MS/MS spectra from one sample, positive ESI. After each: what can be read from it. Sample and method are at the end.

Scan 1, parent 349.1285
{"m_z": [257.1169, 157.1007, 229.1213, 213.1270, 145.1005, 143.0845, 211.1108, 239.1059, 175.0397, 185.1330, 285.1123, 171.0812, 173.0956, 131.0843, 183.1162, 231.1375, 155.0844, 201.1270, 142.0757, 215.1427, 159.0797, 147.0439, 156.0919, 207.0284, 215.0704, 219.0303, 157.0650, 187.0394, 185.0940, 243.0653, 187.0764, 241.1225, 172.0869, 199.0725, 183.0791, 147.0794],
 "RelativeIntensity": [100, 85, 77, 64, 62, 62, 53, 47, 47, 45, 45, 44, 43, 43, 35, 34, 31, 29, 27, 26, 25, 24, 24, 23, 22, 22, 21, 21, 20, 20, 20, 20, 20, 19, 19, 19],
 "assignment": ["C16H17O3+ (C2H4O4 lost)", "C12H13+ (C6H8O7 lost)", "C15H17O2+ (C3H4O5 lost)", "C15H17O+ (C3H4O6 lost)", "C11H13+", "C11H11+", "C15H15O+ (C3H6O6 lost)", "C16H15O2+ (C2H6O5 lost)", "", "", "C17H17O4+ (CH2O2 + H2O lost)", "", "C12H13O+ (C6H8O6 lost)", "C10H11+", "C14H15+ (C4H6O7 lost)", "C15H19O2+ (C3H2O5 lost)", "C12H11+ (C6H10O7 lost)", "C14H17O+ (C4H4O6 lost)", "", "C15H19O+ (C3H2O6 lost)", "C11H11O+ (C7H10O6 lost)", "C9H7O2+", "C12H12+•", "C10H7O5+ (C8H14O2 lost)", "C13H11O3+ (C5H10O4 lost)", "", "C11H9O+ (C7H12O6 lost)", "", "", "C14H11O4+ (C4H10O3 lost)", "", "C16H17O2+ (C2H4O5 lost)", "", "", "C13H11O+ (C5H10O6 lost)", "C10H11O+"]}
Annotation: Ion C18H21O7+, likely [M+H]+ of C18H20O7; structure open. Estimated probability 0.95. Eluted at 234 s.

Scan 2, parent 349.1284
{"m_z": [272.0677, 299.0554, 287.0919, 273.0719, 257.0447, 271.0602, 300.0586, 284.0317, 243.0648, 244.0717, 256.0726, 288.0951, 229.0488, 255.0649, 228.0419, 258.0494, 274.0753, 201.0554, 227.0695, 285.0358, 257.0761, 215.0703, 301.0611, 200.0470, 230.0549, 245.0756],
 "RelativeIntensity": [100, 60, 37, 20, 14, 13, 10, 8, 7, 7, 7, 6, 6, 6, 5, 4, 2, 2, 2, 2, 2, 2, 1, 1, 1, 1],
 "assignment": ["C15H12O5+•", "", "C16H15O5+ (C2H6O2 lost)", "", "", "C15H11O5+ (C3H10O2 lost)", "", "", "C14H11O4+ (C4H10O3 lost)", "", "", "", "C13H9O4+ (C5H12O3 lost)", "C15H11O4+ (C3H10O3 lost)", "", "", "", "", "", "", "", "", "", "", "", ""]}
Annotation: Ion C18H21O7+, likely [M+H]+ of C18H20O7; structure open. Likely class: Benzene and substituted derivatives. Estimated probability 0.96. Eluted at 238 s.

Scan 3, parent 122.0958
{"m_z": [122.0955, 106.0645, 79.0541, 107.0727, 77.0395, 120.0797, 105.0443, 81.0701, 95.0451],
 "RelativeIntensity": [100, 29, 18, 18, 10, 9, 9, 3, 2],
 "assignment": ["C8H12N+ (precursor)", "C7H8N+ (CH4 lost)", "C6H7+ (C2H5N lost)", "C7H9N+•", "", "", "", "C6H9+ (C2H3N lost)", ""]}
Annotation: Ion C8H12N+, likely [M+H]+ of C8H11N; structure open. Estimated probability 0.89. Eluted at 411 s.
Candidates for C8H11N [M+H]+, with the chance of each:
  2,4,6-Trimethylpyridine, Cc1cc(C)nc(C)c1: 0.21
  3,5-Xylidine, Cc1cc(C)cc(N)c1: 0.04
  2,3-Xylidine, Cc1cccc(N)c1C: 0.03
  2,4-Dimethylaniline, Cc1ccc(N)c(C)c1: 0.03
  something else: 0.69

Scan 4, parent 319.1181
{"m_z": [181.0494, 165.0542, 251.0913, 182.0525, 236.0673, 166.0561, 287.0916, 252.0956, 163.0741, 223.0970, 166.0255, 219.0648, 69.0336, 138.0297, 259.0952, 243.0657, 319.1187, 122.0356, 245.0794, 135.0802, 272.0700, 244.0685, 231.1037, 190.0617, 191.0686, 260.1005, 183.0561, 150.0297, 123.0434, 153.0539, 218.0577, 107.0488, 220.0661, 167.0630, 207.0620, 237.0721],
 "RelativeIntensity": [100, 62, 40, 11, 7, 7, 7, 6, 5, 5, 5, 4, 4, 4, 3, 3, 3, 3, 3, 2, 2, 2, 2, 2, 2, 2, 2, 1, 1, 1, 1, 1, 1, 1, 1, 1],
 "assignment": ["C9H9O4+ (C8H10O2 lost)", "C9H9O3+ (C8H10O3 lost)", "C13H15O5+ (C4H4O lost)", "", "", "", "C16H15O5+ (CH4O lost)", "", "C10H11O2+ (C7H8O4 lost)", "C12H15O4+ (C5H4O2 lost)", "", "C12H11O4+ (C5H8O2 lost)", "", "", "C15H15O4+ (C2H4O2 lost)", "C14H11O4+ (C3H8O2 lost)", "C17H19O6+ (precursor)", "", "C14H13O4+ (C3H6O2 lost)", "", "", "", "", "", "", "", "", "", "", "", "", "C7H7O+", "", "", "", ""]}
Annotation: C17H18O6, seen as [M+H]+. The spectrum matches Dechlorogriseofulvin, COC1=CC(=O)CC(C)C12Oc1cc(OC)cc(OC)c1C2=O (MSI level 2). Belongs to Organoheterocyclic compounds > Benzofurans. Eluted at 226 s.

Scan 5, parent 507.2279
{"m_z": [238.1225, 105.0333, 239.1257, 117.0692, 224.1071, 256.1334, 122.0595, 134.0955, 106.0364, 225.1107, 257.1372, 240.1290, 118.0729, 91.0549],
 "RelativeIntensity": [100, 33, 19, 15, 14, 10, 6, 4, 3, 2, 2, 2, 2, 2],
 "assignment": ["C16H16NO+", "C7H5O+ benzoyl", "", "C9H9+", "C15H14NO+", "C16H18NO2+", "C7H8NO+", "C9H12N+", "", "", "", "", "", ""]}
Annotation: [M+H]+ of Asperphenamate (C32H30N2O4); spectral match. O=C(NC(COC(=O)C(Cc1ccccc1)NC(=O)c1ccccc1)Cc1ccccc1)c1ccccc1. Compound class: Organic acids and derivatives / Carboxylic acids and derivatives. Eluted at 297 s.

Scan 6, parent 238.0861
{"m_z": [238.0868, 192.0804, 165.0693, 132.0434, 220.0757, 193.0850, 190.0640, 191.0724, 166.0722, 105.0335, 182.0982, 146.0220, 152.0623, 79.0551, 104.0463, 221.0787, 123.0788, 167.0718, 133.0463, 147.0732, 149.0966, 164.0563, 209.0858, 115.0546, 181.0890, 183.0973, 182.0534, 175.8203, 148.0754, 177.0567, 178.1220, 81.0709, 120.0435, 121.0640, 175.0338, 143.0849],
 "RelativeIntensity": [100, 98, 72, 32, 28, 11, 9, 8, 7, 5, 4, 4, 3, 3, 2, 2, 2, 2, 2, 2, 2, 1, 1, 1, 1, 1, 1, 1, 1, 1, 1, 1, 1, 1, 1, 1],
 "assignment": ["C15H12NO2+ (precursor)", "C14H10N+ (CH2O2 lost)", "C13H9+ (C2H3NO2 lost)", "C8H6NO+ (C7H6O lost)", "C15H10NO+ (H2O lost)", "", "", "", "", "C7H5O+ (C8H7NO lost)", "", "", "", "", "", "", "", "", "", "", "", "", "", "", "", "", "", "", "", "", "", "", "", "", "", ""]}
Annotation: Formula C15H11NO2, ion [M+H]+. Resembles Viridicatin (c1ccc2c(-c3ccccc3)c(O)c(=O)[nH]c2c1) but not peak for peak; possibly an isomer. Could also be O=c1[nH]c2ccccc2c(O)c1-c1ccccc1. (Quinolines and derivatives). Eluted at 241 s.

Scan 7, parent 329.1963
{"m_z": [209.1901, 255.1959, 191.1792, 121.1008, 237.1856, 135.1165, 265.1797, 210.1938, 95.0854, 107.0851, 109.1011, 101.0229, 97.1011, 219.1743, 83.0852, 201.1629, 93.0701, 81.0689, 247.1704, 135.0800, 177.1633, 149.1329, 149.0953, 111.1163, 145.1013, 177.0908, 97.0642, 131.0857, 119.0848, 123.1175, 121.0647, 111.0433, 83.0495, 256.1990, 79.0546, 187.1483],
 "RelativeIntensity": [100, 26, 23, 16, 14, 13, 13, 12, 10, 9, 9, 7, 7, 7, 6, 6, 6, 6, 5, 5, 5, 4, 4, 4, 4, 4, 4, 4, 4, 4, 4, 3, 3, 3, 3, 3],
 "assignment": ["C14H25O+ (C3H4O5 lost)", "C15H27O3+ (C2H2O3 lost)", "C14H23+ (C3H6O6 lost)", "C9H13+", "", "C10H15+ (C7H14O6 lost)", "C16H25O3+ (CH2O2 + H2O lost)", "", "C7H11+", "C8H11+", "C8H13+", "C4H5O3+", "", "C15H23O+ (C2H6O5 lost)", "C6H11+", "C15H21+ (C2H8O6 lost)", "C7H9+", "C6H9+", "", "C9H11O+ (C8H18O5 lost)", "", "", "C10H13O+ (C7H16O5 lost)", "C8H15+", "C11H13+ (C6H16O6 lost)", "", "C6H9O+", "C10H11+ (C7H18O6 lost)", "C9H11+", "", "C8H9O+", "", "C5H7O+", "", "C6H7+", ""]}
Annotation: Tentative: 2-[(1S)-1-carboxyundecyl]-5-oxotetrahydrofuran-2-carboxylic acid (C17H28O6, [M+H]+), CCCCCCCCCCC(C(=O)O)C1(C(=O)O)CCC(=O)O1, or a close isomer. Branching and double-bond position are not determined by this spectrum. (Carboxylic acids and derivatives). Eluted at 276 s.

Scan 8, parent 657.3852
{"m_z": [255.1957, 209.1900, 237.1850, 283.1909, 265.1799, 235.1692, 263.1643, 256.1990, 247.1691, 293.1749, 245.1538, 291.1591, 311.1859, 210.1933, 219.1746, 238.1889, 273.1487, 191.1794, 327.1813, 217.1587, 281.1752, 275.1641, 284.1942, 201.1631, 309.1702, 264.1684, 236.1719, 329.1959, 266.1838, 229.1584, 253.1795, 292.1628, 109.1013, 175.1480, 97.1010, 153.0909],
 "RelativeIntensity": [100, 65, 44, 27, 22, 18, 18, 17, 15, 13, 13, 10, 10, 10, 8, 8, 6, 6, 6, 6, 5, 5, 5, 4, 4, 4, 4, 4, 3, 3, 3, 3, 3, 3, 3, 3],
 "assignment": ["C15H27O3+", "C14H25O+", "C15H25O2+", "C16H27O4+", "C16H25O3+", "C15H23O2+", "C16H23O3+", "", "C16H23O2+", "C17H25O4+", "C16H21O2+", "C17H23O4+", "C17H27O5+", "", "C15H23O+", "", "C17H21O3+", "C14H23+", "", "C15H21O+", "C16H25O4+", "C17H23O3+", "", "C15H21+", "", "", "", "", "", "", "", "", "", "", "", ""]}
Annotation: The ion is C34H57O12+. Estimated probability 0.95. Eluted at 260 s.
Candidates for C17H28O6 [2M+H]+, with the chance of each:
  CCCCCCCCCCC(C(=O)O)C1(C(=O)O)CCC(=O)O1: 0.30
  2,16-dioxoheptadecanedioic acid, O=C(O)C(=O)CCCCCCCCCCCCCC(=O)C(=O)O: 0.05
  something else: 0.65

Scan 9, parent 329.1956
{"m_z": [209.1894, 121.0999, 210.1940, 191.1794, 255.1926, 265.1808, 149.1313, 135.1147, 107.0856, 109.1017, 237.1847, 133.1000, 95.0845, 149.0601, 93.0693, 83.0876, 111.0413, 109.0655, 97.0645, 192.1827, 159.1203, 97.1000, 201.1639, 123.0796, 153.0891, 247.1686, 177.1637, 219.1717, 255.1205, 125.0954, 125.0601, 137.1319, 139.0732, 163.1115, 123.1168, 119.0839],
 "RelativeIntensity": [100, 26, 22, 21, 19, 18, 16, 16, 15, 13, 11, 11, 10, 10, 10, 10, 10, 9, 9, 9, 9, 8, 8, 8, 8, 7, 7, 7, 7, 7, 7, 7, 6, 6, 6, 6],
 "assignment": ["C14H25O+ (C3H4O5 lost)", "C9H13+", "", "C14H23+ (C3H6O6 lost)", "", "", "C11H17+ (C6H12O6 lost)", "", "C8H11+", "C8H13+", "C15H25O2+ (C2H4O4 lost)", "C10H13+ (C7H16O6 lost)", "C7H11+", "C9H9O2+ (C8H20O4 lost)", "C7H9+", "", "", "", "C6H9O+", "", "", "C7H13+", "C15H21+ (C2H8O6 lost)", "", "", "C16H23O2+ (CH6O4 lost)", "C13H21+ (C4H8O6 lost)", "", "C13H19O5+ (C4H10O lost)", "C8H13O+", "C7H9O2+", "C10H17+ (C7H12O6 lost)", "", "C11H15O+ (C6H14O5 lost)", "C9H15+", ""]}
Annotation: [M+H]+ of C17H28O6: CCCCCCCCCCC(C(=O)O)C1(C(=O)O)CCC(=O)O1, or an isomer much like it. Estimated probability 0.91. Eluted at 280 s.
Candidates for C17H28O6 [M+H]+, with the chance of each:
  CCCCCCCCCCC(C(=O)O)C1(C(=O)O)CCC(=O)O1: 0.91
  something else: 0.09

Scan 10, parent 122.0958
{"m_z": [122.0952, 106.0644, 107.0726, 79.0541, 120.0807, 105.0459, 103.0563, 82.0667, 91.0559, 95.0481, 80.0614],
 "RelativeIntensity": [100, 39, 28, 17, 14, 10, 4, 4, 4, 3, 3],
 "assignment": ["C8H12N+ (precursor)", "C7H8N+ (CH4 lost)", "C7H9N+•", "C6H7+ (C2H5N lost)", "", "", "", "", "", "", ""]}
Annotation: Ion C8H12N+, likely [M+H]+ of C8H11N; structure open. Estimated probability 0.87. Eluted at 403 s.
Candidates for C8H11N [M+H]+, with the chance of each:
  2,4,6-Trimethylpyridine, Cc1cc(C)nc(C)c1: 0.21
  3,5-Xylidine, Cc1cc(C)cc(N)c1: 0.04
  2,3-Xylidine, Cc1cccc(N)c1C: 0.03
  2,4-Dimethylaniline, Cc1ccc(N)c(C)c1: 0.03
  something else: 0.69

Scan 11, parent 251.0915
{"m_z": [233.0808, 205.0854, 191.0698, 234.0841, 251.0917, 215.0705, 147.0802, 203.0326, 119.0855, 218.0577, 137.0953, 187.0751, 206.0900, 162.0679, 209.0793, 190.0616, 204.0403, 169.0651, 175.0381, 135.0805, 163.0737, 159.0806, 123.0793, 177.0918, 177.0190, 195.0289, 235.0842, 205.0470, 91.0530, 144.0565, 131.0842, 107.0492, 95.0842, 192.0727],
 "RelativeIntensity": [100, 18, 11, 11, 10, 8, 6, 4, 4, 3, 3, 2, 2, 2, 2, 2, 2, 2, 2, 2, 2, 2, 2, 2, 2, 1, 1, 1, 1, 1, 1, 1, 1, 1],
 "assignment": ["C13H13O4+ (H2O lost)", "C12H13O3+ (CH2O2 lost)", "C11H11O3+ (C2H4O2 lost)", "", "C13H15O5+ (precursor)", "C13H11O3+ (2 H2O lost)", "C10H11O+ (C3H4O4 lost)", "C11H7O4+ (C2H8O lost)", "C9H11+ (C4H4O5 lost)", "", "", "", "", "", "", "", "", "", "", "", "", "", "", "", "", "", "", "", "", "", "", "", "", ""]}
Annotation: The ion is C13H15O5+. Likely class: Benzopyrans. Estimated probability 1.00. Eluted at 232 s.

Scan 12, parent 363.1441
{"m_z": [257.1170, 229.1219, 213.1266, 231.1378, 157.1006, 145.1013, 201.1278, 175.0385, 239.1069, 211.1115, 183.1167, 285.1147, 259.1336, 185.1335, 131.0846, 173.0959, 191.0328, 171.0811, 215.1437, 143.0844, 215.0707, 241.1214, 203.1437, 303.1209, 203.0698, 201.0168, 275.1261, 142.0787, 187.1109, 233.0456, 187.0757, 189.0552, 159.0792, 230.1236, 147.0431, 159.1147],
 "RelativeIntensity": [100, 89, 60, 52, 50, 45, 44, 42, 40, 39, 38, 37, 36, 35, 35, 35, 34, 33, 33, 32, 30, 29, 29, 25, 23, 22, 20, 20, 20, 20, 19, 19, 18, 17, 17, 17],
 "assignment": ["C16H17O3+ (C3H6O4 lost)", "C15H17O2+ (C4H6O5 lost)", "C15H17O+ (C4H6O6 lost)", "C15H19O2+ (C4H4O5 lost)", "C12H13+", "C11H13+", "C14H17O+ (C5H6O6 lost)", "C10H7O3+ (C9H16O4 lost)", "C16H15O2+ (C3H8O5 lost)", "C15H15O+ (C4H8O6 lost)", "C14H15+ (C5H8O7 lost)", "", "", "", "C10H11+", "C12H13O+ (C7H10O6 lost)", "C10H7O4+ (C9H16O3 lost)", "", "", "C11H11+", "C13H11O3+ (C6H12O4 lost)", "C16H17O2+ (C3H6O5 lost)", "", "C17H19O5+ (C2H4O2 lost)", "C12H11O3+ (C7H12O4 lost)", "", "C16H19O4+ (C3H4O3 lost)", "", "C13H15O+ (C6H8O6 lost)", "", "C12H11O2+ (C7H12O5 lost)", "", "C11H11O+", "", "C9H7O2+", ""]}
Annotation: Ion C19H23O7+, likely [M+H]+ of C19H22O7; structure open. Estimated probability 0.95. Eluted at 237 s.

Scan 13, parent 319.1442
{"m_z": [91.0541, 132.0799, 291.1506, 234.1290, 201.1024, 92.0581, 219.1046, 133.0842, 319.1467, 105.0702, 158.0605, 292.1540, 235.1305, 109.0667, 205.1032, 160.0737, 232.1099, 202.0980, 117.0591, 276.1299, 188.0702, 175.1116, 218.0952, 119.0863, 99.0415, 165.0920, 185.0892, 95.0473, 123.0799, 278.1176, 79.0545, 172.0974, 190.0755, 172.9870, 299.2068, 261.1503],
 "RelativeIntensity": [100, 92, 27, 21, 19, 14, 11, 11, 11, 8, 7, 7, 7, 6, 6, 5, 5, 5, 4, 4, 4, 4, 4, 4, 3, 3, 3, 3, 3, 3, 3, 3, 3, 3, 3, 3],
 "assignment": ["C7H7+", "C9H10N+ (C11H9NO2 lost)", "", "", "C12H13N2O+ (C8H6O lost)", "", "C16H13N+•", "", "C20H19N2O2+ (precursor)", "C8H9+", "C10H8NO+ (C10H11NO lost)", "", "", "", "", "", "", "", "", "", "", "", "", "", "", "", "", "", "", "", "", "", "", "", "", ""]}
Annotation: Ion C20H19N2O2+, likely [M+H]+ of C20H18N2O2; structure open. Estimated probability 0.95. Eluted at 281 s.
Candidates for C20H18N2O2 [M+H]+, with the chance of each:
  3,6-dibenzylidene-1,4-dimethylpiperazine-2,5-dione, Cn1c(=O)c(=Cc2ccccc2)n(C)c(=O)c1=Cc1ccccc1: 0.48
  something else: 0.52

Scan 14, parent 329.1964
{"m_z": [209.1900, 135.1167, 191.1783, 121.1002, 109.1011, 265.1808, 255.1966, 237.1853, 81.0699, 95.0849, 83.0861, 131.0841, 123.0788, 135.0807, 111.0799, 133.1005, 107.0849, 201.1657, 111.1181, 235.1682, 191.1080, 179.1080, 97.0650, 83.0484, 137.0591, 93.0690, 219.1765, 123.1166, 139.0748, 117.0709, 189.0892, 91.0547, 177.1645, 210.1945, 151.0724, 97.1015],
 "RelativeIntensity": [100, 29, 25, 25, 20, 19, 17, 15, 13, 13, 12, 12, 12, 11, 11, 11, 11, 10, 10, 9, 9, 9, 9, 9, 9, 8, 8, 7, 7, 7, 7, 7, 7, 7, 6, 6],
 "assignment": ["C14H25O+ (C3H4O5 lost)", "C10H15+ (C7H14O6 lost)", "C14H23+ (C3H6O6 lost)", "C9H13+", "C8H13+", "", "", "C15H25O2+ (C2H4O4 lost)", "C6H9+", "C7H11+", "C6H11+", "", "", "C9H11O+ (C8H18O5 lost)", "C7H11O+", "C10H13+ (C7H16O6 lost)", "C8H11+", "", "", "C15H23O2+ (C2H6O4 lost)", "", "", "C6H9O+", "C5H7O+", "C8H9O2+ (C9H20O4 lost)", "C7H9+", "", "C9H15+", "C8H11O2+ (C9H18O4 lost)", "", "", "C7H7+", "", "", "", "C7H13+"]}
Annotation: [M+H]+ of C17H28O6: CCCCCCCCCCC(C(=O)O)C1(C(=O)O)CCC(=O)O1, or an isomer much like it. Estimated probability 0.90. Eluted at 270 s.
Candidates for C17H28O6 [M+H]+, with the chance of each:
  CCCCCCCCCCC(C(=O)O)C1(C(=O)O)CCC(=O)O1: 0.90
  something else: 0.10

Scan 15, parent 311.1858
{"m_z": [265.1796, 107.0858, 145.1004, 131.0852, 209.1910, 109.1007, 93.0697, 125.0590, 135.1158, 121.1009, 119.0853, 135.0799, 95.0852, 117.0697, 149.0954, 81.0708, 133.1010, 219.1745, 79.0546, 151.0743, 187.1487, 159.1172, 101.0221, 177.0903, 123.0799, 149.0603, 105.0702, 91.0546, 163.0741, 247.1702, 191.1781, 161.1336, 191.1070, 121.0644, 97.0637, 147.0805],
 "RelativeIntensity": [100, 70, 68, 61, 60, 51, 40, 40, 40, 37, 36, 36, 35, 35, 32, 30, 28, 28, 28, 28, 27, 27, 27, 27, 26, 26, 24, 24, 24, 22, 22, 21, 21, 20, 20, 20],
 "assignment": ["C16H25O3+ (CH2O2 lost)", "C8H11+", "C11H13+ (C6H14O5 lost)", "C10H11+ (C7H16O5 lost)", "", "C8H13+", "C7H9+", "C7H9O2+ (C10H18O3 lost)", "C10H15+ (C7H12O5 lost)", "C9H13+ (C8H14O5 lost)", "C9H11+ (C8H16O5 lost)", "C9H11O+ (C8H16O4 lost)", "C7H11+", "C9H9+ (C8H18O5 lost)", "C10H13O+ (C7H14O4 lost)", "", "C10H13+ (C7H14O5 lost)", "C15H23O+ (C2H4O4 lost)", "C6H7+", "C9H11O2+ (C8H16O3 lost)", "", "C12H15+ (C5H12O5 lost)", "C4H5O3+", "C11H13O2+ (C6H14O3 lost)", "", "", "C8H9+", "C7H7+", "C10H11O2+ (C7H16O3 lost)", "", "C14H23+ (C3H4O5 lost)", "", "C12H15O2+ (C5H12O3 lost)", "C8H9O+ (C9H18O4 lost)", "C6H9O+", "C10H11O+ (C7H16O4 lost)"]}
Annotation: The ion is C17H27O5+. Estimated probability 0.99. Eluted at 275 s.

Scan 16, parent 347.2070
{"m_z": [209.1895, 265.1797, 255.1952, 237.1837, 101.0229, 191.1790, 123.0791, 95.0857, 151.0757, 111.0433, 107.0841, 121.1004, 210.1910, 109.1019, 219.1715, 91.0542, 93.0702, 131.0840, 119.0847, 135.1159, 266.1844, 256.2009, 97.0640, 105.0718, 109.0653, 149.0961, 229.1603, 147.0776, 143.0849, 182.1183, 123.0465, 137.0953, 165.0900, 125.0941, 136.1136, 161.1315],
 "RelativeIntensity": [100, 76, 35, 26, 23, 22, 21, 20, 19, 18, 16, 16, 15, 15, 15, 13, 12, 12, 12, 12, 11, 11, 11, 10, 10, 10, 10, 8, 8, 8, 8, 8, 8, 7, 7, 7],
 "assignment": ["C14H25O+ (C3H6O6 lost)", "C16H25O3+ (CH6O4 lost)", "C15H27O3+ (C2H4O4 lost)", "C15H25O2+ (C2H6O5 lost)", "C4H5O3+", "C14H23+ (C3H8O7 lost)", "", "C7H11+", "C9H11O2+ (C8H20O5 lost)", "C6H7O2+", "", "C9H13+", "", "", "", "C7H7+", "C7H9+", "", "C9H11+", "C10H15+", "", "", "C6H9O+", "", "C7H9O+", "C10H13O+ (C7H18O6 lost)", "", "", "C11H11+", "", "", "C9H13O+", "C10H13O2+ (C7H18O5 lost)", "", "", "C12H17+ (C5H14O7 lost)"]}
Annotation: The ion is C17H31O7+. Estimated probability 0.99. Eluted at 263 s.

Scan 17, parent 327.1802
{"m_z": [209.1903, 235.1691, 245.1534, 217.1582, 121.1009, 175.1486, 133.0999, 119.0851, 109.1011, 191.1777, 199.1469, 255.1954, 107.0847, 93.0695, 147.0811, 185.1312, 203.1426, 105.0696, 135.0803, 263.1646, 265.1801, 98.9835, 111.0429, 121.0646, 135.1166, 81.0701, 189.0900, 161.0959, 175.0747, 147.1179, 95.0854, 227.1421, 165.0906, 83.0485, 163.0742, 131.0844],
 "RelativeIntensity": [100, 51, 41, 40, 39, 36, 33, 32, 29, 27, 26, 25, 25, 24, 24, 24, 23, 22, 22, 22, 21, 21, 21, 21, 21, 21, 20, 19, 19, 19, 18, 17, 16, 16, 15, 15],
 "assignment": ["C14H25O+ (C3H2O5 lost)", "C15H23O2+ (C2H4O4 lost)", "C16H21O2+ (CH6O4 lost)", "C15H21O+ (C2H6O5 lost)", "C9H13+", "C13H19+ (C4H8O6 lost)", "C10H13+ (C7H14O6 lost)", "C9H11+", "C8H13+", "", "C15H19+ (C2H8O6 lost)", "C15H27O3+ (C2O3 lost)", "C8H11+", "C7H9+", "", "C14H17+ (C3H10O6 lost)", "C14H19O+ (C3H8O5 lost)", "C8H9+", "C9H11O+ (C8H16O5 lost)", "C16H23O3+ (CH2O2 + H2O lost)", "C16H25O3+ (CH2O3 lost)", "", "C6H7O2+", "C8H9O+", "C10H15+ (C7H12O6 lost)", "C6H9+", "", "C11H13O+ (C6H14O5 lost)", "C11H11O2+ (C6H16O4 lost)", "", "C7H11+", "C16H19O+ (CH8O5 lost)", "C10H13O2+ (C7H14O4 lost)", "C5H7O+", "C10H11O2+ (C7H16O4 lost)", "C10H11+ (C7H16O6 lost)"]}
Annotation: Ion C17H27O6+, likely [M+H]+ of C17H26O6; structure open. Estimated probability 0.91. Eluted at 263 s.
Candidates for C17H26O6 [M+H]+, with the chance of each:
  2-(1-carboxyundec-10-enyl)-5-oxooxolane-2-carboxylic acid, C=CCCCCCCCCC(C(=O)O)C1(C(=O)O)CCC(=O)O1: 0.16
  something else: 0.84

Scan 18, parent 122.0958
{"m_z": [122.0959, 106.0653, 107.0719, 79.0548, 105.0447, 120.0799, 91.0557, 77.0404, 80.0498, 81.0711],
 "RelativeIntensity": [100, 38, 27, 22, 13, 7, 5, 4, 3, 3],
 "assignment": ["C8H12N+ (precursor)", "C7H8N+ (CH4 lost)", "C7H9N+•", "C6H7+ (C2H5N lost)", "", "", "", "", "C5H6N+ (C3H6 lost)", ""]}
Annotation: Ion C8H12N+, likely [M+H]+ of C8H11N; structure open. Estimated probability 0.89. Eluted at 409 s.
Candidates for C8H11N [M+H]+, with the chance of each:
  2,4,6-Trimethylpyridine, Cc1cc(C)nc(C)c1: 0.21
  3,5-Xylidine, Cc1cc(C)cc(N)c1: 0.04
  2,3-Xylidine, Cc1cccc(N)c1C: 0.03
  2,4-Dimethylaniline, Cc1ccc(N)c(C)c1: 0.03
  something else: 0.69

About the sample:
Instrument: impact HD
Preparation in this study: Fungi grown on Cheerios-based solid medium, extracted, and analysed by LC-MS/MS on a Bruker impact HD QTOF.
This injection: material: fungal culture extract; run type: medium control; medium: Cheerios-based medium
Title: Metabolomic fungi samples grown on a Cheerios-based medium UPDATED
Tags: Metabolomic, fungi, Microbes, Cheerios
Repository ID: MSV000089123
